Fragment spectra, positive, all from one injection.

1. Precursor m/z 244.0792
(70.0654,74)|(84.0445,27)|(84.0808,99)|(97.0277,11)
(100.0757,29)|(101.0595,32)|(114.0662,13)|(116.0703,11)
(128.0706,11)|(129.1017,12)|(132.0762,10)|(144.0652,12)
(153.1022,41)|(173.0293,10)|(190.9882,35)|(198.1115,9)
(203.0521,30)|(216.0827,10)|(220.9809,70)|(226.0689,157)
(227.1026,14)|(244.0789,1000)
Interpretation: Assigned ions: 226.0689 C8H13NNaO5+, 84.0808 C5H10N+, 70.0654 C4H8N+. Ion C8H15NNaO6+, likely [M+Na]+ of C8H15NO6; structure open. Likely class: Organooxygen compounds. (p = 0.95). RT = 0.3 min.
Possible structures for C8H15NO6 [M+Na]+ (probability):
  N-acetylglucosamine, CC(=O)NC1C(O)OC(CO)C(O)C1O: 0.30
  N-Acetyl-D-Mannosamine, CC(=O)NC(C=O)C(O)C(O)C(O)CO: 0.12
  none of these: 0.58

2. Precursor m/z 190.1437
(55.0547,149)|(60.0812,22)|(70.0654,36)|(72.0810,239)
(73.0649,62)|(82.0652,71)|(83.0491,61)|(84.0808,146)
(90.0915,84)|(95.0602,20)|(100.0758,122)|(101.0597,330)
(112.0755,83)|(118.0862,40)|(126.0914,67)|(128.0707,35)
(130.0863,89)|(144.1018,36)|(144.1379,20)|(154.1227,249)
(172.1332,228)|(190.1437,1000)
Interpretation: Ion C9H20NO3+, likely [M+H]+ of C9H19NO3; structure open. (p = 0.98). RT = 0.4 min.
Possible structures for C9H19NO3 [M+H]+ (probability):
  CC(O)C(C)NCCCCC(=O)O (in silico): 0.08
  5-(4-hydroxybutylamino)pentanoic acid, O=C(O)CCCCNCCCCO: 0.07
  none of these: 0.85

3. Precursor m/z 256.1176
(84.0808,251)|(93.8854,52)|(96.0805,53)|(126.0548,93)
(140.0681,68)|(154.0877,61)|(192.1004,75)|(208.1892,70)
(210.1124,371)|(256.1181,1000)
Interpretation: The ion is C12H18NO5+. Another ion of the same compound would help confirm this. (p = 0.91). RT = 0.5 min

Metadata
Organism: Rattus
Mass spectrometer: Q Exactive
Preparation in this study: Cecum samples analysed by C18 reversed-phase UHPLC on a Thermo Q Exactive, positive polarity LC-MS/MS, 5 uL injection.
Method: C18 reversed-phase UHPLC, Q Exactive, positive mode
Material: cecum
Project: SEED - Rat Cecum
